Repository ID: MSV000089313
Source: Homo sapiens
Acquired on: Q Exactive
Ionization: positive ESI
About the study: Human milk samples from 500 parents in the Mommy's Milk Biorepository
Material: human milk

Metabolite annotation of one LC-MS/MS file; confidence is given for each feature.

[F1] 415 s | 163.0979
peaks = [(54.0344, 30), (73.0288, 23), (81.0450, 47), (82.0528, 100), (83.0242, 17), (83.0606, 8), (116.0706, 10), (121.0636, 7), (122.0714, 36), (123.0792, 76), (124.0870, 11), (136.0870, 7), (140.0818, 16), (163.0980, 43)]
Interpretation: The ion is C8H11N4+. (p = 1.00).
Annotated peaks: 163.0980: precursor | 136.0870: C7H10N3+ loss of HCN | 124.0870: C6H10N3+ loss of C2HN | 123.0792: C6H9N3+• | 122.0714: C6H8N3+ loss of C2H3N | 83.0606: C4H7N2+ loss of C4H4N2 | 81.0450: C4H5N2+ loss of C4H6N2 | 54.0344: C3H4N+

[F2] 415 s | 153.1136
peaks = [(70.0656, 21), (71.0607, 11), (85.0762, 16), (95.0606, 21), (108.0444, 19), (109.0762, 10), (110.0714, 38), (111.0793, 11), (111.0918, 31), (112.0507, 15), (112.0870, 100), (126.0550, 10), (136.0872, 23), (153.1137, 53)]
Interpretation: The ion is C7H13N4+. (p = 0.98).
Annotated peaks: 153.1137: precursor | 136.0872: C7H10N3+ loss of NH3 | 112.0870: C5H10N3+ loss of C2H3N | 111.0918: C6H11N2+ loss of CH2N2 | 110.0714: C5H8N3+ loss of C2H5N | 109.0762: C6H9N2+ loss of CH4N2 | 95.0606: C5H7N2+ loss of C2H6N2 | 85.0762: C4H9N2+ loss of C3H4N2 | 71.0607: C3H7N2+ loss of C4H6N2 | 70.0656: C4H8N+ loss of C3H5N3

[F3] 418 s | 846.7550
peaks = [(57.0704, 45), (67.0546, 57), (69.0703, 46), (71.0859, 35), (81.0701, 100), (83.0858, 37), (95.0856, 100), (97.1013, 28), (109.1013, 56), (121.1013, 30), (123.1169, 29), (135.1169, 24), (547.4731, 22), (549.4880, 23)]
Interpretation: Lipid: TG 50:3 (C53H96O6, [M+NH4]+).
Annotated peaks: 549.4880: C35H65O4+ | 547.4731: C35H63O4+ | 135.1169: C10H15+ | 123.1169: C9H15+ | 121.1013: C9H13+ | 109.1013: C8H13+ | 97.1013: C7H13+ | 95.0856: C7H11+ | 83.0858: C6H11+ | 81.0701: C6H9+ | 71.0859: C5H11+ | 69.0703: C5H9+ | 67.0546: C5H7+ | 57.0704: C4H9+

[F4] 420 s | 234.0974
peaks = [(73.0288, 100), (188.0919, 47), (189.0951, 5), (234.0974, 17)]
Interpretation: The ion is C9H16NO6+. Class: Carboxylic acids and derivatives. (p = 0.99).
Annotated peaks: 234.0974: precursor | 188.0919: C8H14NO4+ loss of CH2O2 | 73.0288: C3H5O2+
Chance of each structure for C9H15NO6 [M+H]+: 2-[bis(2-formyloxyethyl)amino]ethyl formate, O=COCCN(CCOC=O)CCOC=O 0.42 | 3-[bis(2-formyloxyethyl)amino]propanoic acid, O=COCCN(CCOC=O)CCC(=O)O 0.05 | 3-[bis(2-carboxyethyl)amino]propanoic acid, O=C(O)CCN(CCC(=O)O)CCC(=O)O 0.04 | something else 0.49

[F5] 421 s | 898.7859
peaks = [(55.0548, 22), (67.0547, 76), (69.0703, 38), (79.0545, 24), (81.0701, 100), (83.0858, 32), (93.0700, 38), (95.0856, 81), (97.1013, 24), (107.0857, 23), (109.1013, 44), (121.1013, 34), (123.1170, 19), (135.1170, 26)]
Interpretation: Likely formula C57H100O6 ([M+NH4]+, ion C57H104NO6+). Class: Glycerolipids. (p = 0.91).
Annotated peaks: 135.1170: C10H15+ | 123.1170: C9H15+ | 121.1013: C9H13+ | 109.1013: C8H13+ | 107.0857: C8H11+ | 97.1013: C7H13+ | 95.0856: C7H11+ | 93.0700: C7H9+ | 83.0858: C6H11+ | 81.0701: C6H9+ | 79.0545: C6H7+ | 69.0703: C5H9+ | 67.0547: C5H7+ | 55.0548: C4H7+

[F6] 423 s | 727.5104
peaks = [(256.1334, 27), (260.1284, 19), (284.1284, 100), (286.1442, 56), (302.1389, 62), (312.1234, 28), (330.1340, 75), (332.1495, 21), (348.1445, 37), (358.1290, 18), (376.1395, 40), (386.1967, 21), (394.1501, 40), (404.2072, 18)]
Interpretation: Not annotated.

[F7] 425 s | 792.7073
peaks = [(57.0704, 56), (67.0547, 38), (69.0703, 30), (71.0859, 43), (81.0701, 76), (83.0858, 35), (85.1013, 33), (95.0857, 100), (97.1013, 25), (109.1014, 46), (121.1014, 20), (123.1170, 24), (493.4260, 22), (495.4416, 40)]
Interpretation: Level 3: TG 46:2 | C49H90O6 | [M+NH4]+.
Annotated peaks: 495.4416: C31H59O4+ | 493.4260: C31H57O4+ | 123.1170: C9H15+ | 121.1014: C9H13+ | 109.1014: C8H13+ | 97.1013: C7H13+ | 95.0857: C7H11+ | 85.1013: C6H13+ | 83.0858: C6H11+ | 81.0701: C6H9+ | 71.0859: C5H11+ | 69.0703: C5H9+ | 67.0547: C5H7+ | 57.0704: C4H9+

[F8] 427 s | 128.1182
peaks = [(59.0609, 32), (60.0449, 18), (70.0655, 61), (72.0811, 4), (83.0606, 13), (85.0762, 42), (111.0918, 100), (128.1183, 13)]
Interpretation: The ion is C6H14N3+. (p = 1.00).
Annotated peaks: 128.1183: precursor | 111.0918: C6H11N2+ loss of NH3 | 85.0762: C4H9N2+ loss of C2H5N | 83.0606: C4H7N2+ loss of C2H7N | 72.0811: C4H10N+ loss of C2H4N2 | 70.0655: C4H8N+ loss of C2H6N2 | 59.0609: C2H7N2+ loss of C4H7N
Chance of each structure for C6H13N3 [M+H]+: 2-(2-methyl-4,5-dihydroimidazol-1-yl)ethanamine, CC1=NCCN1CCN 0.10 | something else 0.90

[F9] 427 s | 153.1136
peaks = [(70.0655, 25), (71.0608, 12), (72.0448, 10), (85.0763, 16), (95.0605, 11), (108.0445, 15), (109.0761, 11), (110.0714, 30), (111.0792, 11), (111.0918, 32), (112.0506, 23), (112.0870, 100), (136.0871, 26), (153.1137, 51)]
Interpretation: The ion is C7H13N4+. (p = 0.98).
Annotated peaks: 153.1137: precursor | 136.0871: C7H10N3+ loss of NH3 | 112.0870: C5H10N3+ loss of C2H3N | 111.0918: C6H11N2+ loss of CH2N2 | 110.0714: C5H8N3+ loss of C2H5N | 109.0761: C6H9N2+ loss of CH4N2 | 95.0605: C5H7N2+ loss of C2H6N2 | 85.0763: C4H9N2+ loss of C3H4N2 | 71.0608: C3H7N2+ loss of C4H6N2 | 70.0655: C4H8N+ loss of C3H5N3

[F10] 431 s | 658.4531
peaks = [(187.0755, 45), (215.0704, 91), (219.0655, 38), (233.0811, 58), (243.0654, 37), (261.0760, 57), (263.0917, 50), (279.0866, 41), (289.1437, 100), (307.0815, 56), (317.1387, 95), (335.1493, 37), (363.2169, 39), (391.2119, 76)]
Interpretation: Not annotated.

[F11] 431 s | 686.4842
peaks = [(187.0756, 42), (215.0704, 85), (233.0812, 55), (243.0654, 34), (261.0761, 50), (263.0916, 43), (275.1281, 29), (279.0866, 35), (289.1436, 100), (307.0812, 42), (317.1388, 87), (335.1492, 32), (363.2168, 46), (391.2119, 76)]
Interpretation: Not annotated.

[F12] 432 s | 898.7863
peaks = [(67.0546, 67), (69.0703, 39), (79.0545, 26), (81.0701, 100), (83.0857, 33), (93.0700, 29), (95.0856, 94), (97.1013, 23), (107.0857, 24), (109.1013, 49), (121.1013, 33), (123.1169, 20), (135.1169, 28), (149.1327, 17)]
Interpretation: Likely formula C57H100O6 ([M+NH4]+, ion C57H104NO6+). (p = 0.91).
Annotated peaks: 149.1327: C11H17+ | 135.1169: C10H15+ | 123.1169: C9H15+ | 121.1013: C9H13+ | 109.1013: C8H13+ | 107.0857: C8H11+ | 97.1013: C7H13+ | 95.0856: C7H11+ | 93.0700: C7H9+ | 83.0857: C6H11+ | 81.0701: C6H9+ | 79.0545: C6H7+ | 69.0703: C5H9+ | 67.0546: C5H7+

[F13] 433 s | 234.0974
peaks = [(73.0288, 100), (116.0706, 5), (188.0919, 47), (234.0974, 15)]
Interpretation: The ion is C9H16NO6+. Class: Carboxylic acids and derivatives. (p = 0.99).
Annotated peaks: 234.0974: precursor | 188.0919: C8H14NO4+ loss of CH2O2 | 116.0706: C5H10NO2+ | 73.0288: C3H5O2+
Chance of each structure for C9H15NO6 [M+H]+: 2-[bis(2-formyloxyethyl)amino]ethyl formate, O=COCCN(CCOC=O)CCOC=O 0.42 | 3-[bis(2-formyloxyethyl)amino]propanoic acid, O=COCCN(CCOC=O)CCC(=O)O 0.05 | 3-[bis(2-carboxyethyl)amino]propanoic acid, O=C(O)CCN(CCC(=O)O)CCC(=O)O 0.04 | something else 0.49

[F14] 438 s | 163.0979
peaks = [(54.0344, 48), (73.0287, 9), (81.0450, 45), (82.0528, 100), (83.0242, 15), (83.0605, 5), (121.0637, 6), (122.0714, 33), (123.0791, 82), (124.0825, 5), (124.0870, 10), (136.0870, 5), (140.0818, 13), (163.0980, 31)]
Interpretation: The ion is C8H11N4+. (p = 1.00).
Annotated peaks: 163.0980: precursor | 136.0870: C7H10N3+ loss of HCN | 124.0870: C6H10N3+ loss of C2HN | 123.0791: C6H9N3+• | 122.0714: C6H8N3+ loss of C2H3N | 83.0605: C4H7N2+ loss of C4H4N2 | 81.0450: C4H5N2+ loss of C4H6N2 | 54.0344: C3H4N+

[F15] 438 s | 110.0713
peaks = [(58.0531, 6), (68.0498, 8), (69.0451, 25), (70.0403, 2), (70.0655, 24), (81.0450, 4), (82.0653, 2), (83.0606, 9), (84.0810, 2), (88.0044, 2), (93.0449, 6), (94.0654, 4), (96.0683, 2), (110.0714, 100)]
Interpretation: The ion is C5H8N3+. (p = 1.00).
Annotated peaks: 110.0714: precursor | 93.0449: C5H5N2+ loss of NH3 | 83.0606: C4H7N2+ loss of HCN | 81.0450: C4H5N2+ loss of CH3N | 70.0655: C4H8N+ loss of CN2 | 69.0451: C3H5N2+ loss of C2H3N | 68.0498: C4H6N+ loss of CH2N2

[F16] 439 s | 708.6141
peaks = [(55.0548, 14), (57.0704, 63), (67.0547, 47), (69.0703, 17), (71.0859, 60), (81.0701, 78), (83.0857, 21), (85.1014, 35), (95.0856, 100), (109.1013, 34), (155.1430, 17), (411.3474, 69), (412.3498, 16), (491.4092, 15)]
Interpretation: Lipid: TG 40:2 (C43H78O6, [M+NH4]+).
Annotated peaks: 491.4092: C31H55O4+ | 411.3474: C25H47O4+ | 155.1430: C10H19O+ | 109.1013: C8H13+ | 95.0856: C7H11+ | 85.1014: C6H13+ | 83.0857: C6H11+ | 81.0701: C6H9+ | 71.0859: C5H11+ | 69.0703: C5H9+ | 67.0547: C5H7+ | 57.0704: C4H9+ | 55.0548: C4H7+

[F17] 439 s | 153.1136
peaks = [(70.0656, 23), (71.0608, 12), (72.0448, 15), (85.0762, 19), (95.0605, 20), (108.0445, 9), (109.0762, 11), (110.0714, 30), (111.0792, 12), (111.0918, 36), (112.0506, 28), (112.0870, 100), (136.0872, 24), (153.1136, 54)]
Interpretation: The ion is C7H13N4+. (p = 0.99).
Annotated peaks: 153.1136: precursor | 136.0872: C7H10N3+ loss of NH3 | 112.0870: C5H10N3+ loss of C2H3N | 111.0918: C6H11N2+ loss of CH2N2 | 110.0714: C5H8N3+ loss of C2H5N | 109.0762: C6H9N2+ loss of CH4N2 | 95.0605: C5H7N2+ loss of C2H6N2 | 85.0762: C4H9N2+ loss of C3H4N2 | 71.0608: C3H7N2+ loss of C4H6N2 | 70.0656: C4H8N+ loss of C3H5N3

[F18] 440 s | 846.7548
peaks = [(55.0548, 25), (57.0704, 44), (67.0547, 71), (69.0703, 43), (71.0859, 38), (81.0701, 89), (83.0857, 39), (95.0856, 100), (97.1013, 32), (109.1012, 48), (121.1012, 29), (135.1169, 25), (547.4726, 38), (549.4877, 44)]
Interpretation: [M+NH4]+ of TG 50:3, C53H96O6 (rule-based lipid annotation).
Annotated peaks: 549.4877: C35H65O4+ | 547.4726: C35H63O4+ | 135.1169: C10H15+ | 121.1012: C9H13+ | 109.1012: C8H13+ | 97.1013: C7H13+ | 95.0856: C7H11+ | 83.0857: C6H11+ | 81.0701: C6H9+ | 71.0859: C5H11+ | 69.0703: C5H9+ | 67.0547: C5H7+ | 57.0704: C4H9+ | 55.0548: C4H7+

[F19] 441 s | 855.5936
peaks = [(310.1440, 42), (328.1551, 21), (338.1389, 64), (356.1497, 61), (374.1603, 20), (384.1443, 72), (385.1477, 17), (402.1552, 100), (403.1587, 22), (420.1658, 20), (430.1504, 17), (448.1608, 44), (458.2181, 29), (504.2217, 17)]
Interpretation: No annotation.

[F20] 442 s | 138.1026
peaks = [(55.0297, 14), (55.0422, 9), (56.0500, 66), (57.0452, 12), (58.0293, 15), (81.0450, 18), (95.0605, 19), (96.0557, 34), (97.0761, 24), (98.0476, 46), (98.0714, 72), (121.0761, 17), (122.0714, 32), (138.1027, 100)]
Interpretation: The ion is C7H12N3+. (p = 0.99).
Annotated peaks: 138.1027: precursor | 122.0714: C6H8N3+ loss of CH4 | 121.0761: C7H9N2+ loss of NH3 | 98.0714: C4H8N3+ loss of C3H4 | 97.0761: C5H9N2+ loss of C2H3N | 96.0557: C4H6N3+ loss of C3H6 | 95.0605: C5H7N2+ loss of C2H5N | 81.0450: C4H5N2+ loss of C3H7N | 57.0452: C2H5N2+ loss of C5H7N | 56.0500: C3H6N+ loss of C4H6N2 | 55.0297: C2H3N2+ loss of C5H9N

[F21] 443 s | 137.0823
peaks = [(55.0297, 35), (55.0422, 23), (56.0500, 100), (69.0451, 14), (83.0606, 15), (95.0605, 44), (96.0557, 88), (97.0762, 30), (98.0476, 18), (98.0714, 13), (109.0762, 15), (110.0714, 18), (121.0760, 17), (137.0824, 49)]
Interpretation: The ion is C6H9N4+. (p = 0.99).
Annotated peaks: 137.0824: precursor | 110.0714: C5H8N3+ loss of HCN | 98.0714: C4H8N3+ loss of C2HN | 97.0762: C5H9N2+ loss of CN2 | 96.0557: C4H6N3+ loss of C2H3N | 95.0605: C5H7N2+ loss of CH2N2 | 83.0606: C4H7N2+ loss of C2H2N2 | 69.0451: C3H5N2+ loss of C3H4N2 | 56.0500: C3H6N+ loss of C3H3N3 | 55.0297: C2H3N2+ loss of C4H6N2

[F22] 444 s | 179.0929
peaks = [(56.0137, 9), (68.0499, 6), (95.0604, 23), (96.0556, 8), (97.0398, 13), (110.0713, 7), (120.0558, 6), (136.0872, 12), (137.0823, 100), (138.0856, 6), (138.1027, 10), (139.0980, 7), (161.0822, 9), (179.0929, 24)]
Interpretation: The ion is C8H11N4O+. (p = 0.96).
Annotated peaks: 179.0929: precursor | 161.0822: C8H9N4+ loss of H2O | 137.0823: C6H9N4+ loss of C2H2O | 136.0872: C7H10N3+ loss of HNCO | 120.0558: C6H6N3+ loss of C2H5NO | 110.0713: C5H8N3+ loss of C3H3NO | 97.0398: C4H5N2O+ loss of C4H6N2 | 96.0556: C4H6N3+ loss of C4H5NO | 95.0604: C5H7N2+ loss of C3H4N2O | 68.0499: C4H6N+ | 56.0137: C2H2NO+

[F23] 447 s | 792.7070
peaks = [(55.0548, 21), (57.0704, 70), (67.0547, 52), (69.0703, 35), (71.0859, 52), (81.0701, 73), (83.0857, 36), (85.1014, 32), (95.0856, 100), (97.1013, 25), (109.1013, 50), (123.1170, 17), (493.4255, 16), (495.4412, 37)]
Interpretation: Tentative composition C49H94NO6+.
Annotated peaks: 495.4412: C31H59O4+ | 493.4255: C31H57O4+ | 123.1170: C9H15+ | 109.1013: C8H13+ | 97.1013: C7H13+ | 95.0856: C7H11+ | 85.1014: C6H13+ | 83.0857: C6H11+ | 81.0701: C6H9+ | 71.0859: C5H11+ | 69.0703: C5H9+ | 67.0547: C5H7+ | 57.0704: C4H9+ | 55.0548: C4H7+

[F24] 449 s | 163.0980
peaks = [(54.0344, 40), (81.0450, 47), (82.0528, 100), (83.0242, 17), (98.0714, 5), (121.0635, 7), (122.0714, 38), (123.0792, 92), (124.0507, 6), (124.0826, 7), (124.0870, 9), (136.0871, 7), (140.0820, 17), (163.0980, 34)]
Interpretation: The ion is C8H11N4+. (p = 1.00).
Annotated peaks: 163.0980: precursor | 136.0871: C7H10N3+ loss of HCN | 124.0870: C6H10N3+ loss of C2HN | 123.0792: C6H9N3+• | 122.0714: C6H8N3+ loss of C2H3N | 98.0714: C4H8N3+ loss of C4H3N | 81.0450: C4H5N2+ loss of C4H6N2 | 54.0344: C3H4N+

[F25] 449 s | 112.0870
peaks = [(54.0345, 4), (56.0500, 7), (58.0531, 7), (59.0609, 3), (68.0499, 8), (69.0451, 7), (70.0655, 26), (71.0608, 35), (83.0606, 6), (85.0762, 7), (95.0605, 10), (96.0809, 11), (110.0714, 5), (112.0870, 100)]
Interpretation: The ion is C5H10N3+. (p = 1.00).
Annotated peaks: 112.0870: precursor | 95.0605: C5H7N2+ loss of NH3 | 85.0762: C4H9N2+ loss of HCN | 83.0606: C4H7N2+ loss of CH3N | 71.0608: C3H7N2+ loss of C2H3N | 70.0655: C4H8N+ loss of CH2N2 | 69.0451: C3H5N2+ loss of C2H5N | 68.0499: C4H6N+ loss of CH4N2 | 59.0609: C2H7N2+ loss of C3H3N | 56.0500: C3H6N+ loss of C2H4N2 | 54.0345: C3H4N+ loss of C2H6N2

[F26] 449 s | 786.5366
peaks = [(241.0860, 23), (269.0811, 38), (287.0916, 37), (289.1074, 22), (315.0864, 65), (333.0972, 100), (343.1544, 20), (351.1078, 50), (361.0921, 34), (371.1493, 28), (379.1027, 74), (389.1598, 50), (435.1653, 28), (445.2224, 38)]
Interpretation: No confident match or formula.

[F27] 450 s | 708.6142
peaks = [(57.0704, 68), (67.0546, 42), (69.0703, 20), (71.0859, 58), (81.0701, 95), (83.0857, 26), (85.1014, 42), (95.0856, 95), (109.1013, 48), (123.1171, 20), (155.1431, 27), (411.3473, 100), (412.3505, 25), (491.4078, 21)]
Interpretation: [M+NH4]+ of TG 40:2, C43H78O6 (rule-based lipid annotation).
Annotated peaks: 411.3473: C25H47O4+ | 155.1431: C10H19O+ | 123.1171: C9H15+ | 109.1013: C8H13+ | 95.0856: C7H11+ | 85.1014: C6H13+ | 83.0857: C6H11+ | 81.0701: C6H9+ | 71.0859: C5H11+ | 69.0703: C5H9+ | 67.0546: C5H7+ | 57.0704: C4H9+

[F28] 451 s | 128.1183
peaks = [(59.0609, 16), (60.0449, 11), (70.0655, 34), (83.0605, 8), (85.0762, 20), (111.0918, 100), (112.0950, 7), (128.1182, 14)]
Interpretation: The ion is C6H14N3+. (p = 1.00).
Annotated peaks: 128.1182: precursor | 111.0918: C6H11N2+ loss of NH3 | 85.0762: C4H9N2+ loss of C2H5N | 83.0605: C4H7N2+ loss of C2H7N | 70.0655: C4H8N+ loss of C2H6N2 | 59.0609: C2H7N2+ loss of C4H7N
Chance of each structure for C6H13N3 [M+H]+: 2-(2-methyl-4,5-dihydroimidazol-1-yl)ethanamine, CC1=NCCN1CCN 0.10 | something else 0.90

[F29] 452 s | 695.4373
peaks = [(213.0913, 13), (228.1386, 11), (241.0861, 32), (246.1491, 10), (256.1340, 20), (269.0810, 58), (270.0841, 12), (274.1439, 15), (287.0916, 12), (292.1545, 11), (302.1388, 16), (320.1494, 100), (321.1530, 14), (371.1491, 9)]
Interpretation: No confident match or formula.

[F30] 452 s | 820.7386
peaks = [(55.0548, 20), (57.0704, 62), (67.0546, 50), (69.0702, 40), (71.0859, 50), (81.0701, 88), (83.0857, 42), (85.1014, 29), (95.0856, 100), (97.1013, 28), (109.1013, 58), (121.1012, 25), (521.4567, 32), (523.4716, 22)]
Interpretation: triacylglycerol; TG 48:2; C51H94O6; [M+NH4]+.
Annotated peaks: 523.4716: C33H63O4+ | 521.4567: C33H61O4+ | 121.1012: C9H13+ | 109.1013: C8H13+ | 97.1013: C7H13+ | 95.0856: C7H11+ | 85.1014: C6H13+ | 83.0857: C6H11+ | 81.0701: C6H9+ | 71.0859: C5H11+ | 69.0702: C5H9+ | 67.0546: C5H7+ | 57.0704: C4H9+ | 55.0548: C4H7+

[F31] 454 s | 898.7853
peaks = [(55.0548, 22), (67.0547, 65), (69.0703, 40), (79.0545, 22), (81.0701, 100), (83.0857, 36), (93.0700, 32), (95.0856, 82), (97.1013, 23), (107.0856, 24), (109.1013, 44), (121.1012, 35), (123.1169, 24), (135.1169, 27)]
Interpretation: Likely formula C57H100O6 ([M+NH4]+, ion C57H104NO6+). Class: Glycerolipids. (p = 0.91).
Annotated peaks: 135.1169: C10H15+ | 123.1169: C9H15+ | 121.1012: C9H13+ | 109.1013: C8H13+ | 107.0856: C8H11+ | 97.1013: C7H13+ | 95.0856: C7H11+ | 93.0700: C7H9+ | 83.0857: C6H11+ | 81.0701: C6H9+ | 79.0545: C6H7+ | 69.0703: C5H9+ | 67.0547: C5H7+ | 55.0548: C4H7+

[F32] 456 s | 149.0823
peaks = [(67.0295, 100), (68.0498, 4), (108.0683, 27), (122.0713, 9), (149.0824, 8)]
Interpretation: The ion is C7H9N4+. (p = 1.00).
Annotated peaks: 149.0824: precursor | 122.0713: C6H8N3+ loss of HCN | 108.0683: C6H8N2+• | 68.0498: C4H6N+ loss of C3H3N3 | 67.0295: C3H3N2+ loss of C4H6N2

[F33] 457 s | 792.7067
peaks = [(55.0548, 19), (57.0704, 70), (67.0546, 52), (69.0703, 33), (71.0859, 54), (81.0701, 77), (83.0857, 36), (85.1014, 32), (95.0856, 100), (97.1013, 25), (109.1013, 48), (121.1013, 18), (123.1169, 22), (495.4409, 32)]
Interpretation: Tentative composition C49H94NO6+.
Annotated peaks: 495.4409: C31H59O4+ | 123.1169: C9H15+ | 121.1013: C9H13+ | 109.1013: C8H13+ | 97.1013: C7H13+ | 95.0856: C7H11+ | 85.1014: C6H13+ | 83.0857: C6H11+ | 81.0701: C6H9+ | 71.0859: C5H11+ | 69.0703: C5H9+ | 67.0546: C5H7+ | 57.0704: C4H9+ | 55.0548: C4H7+
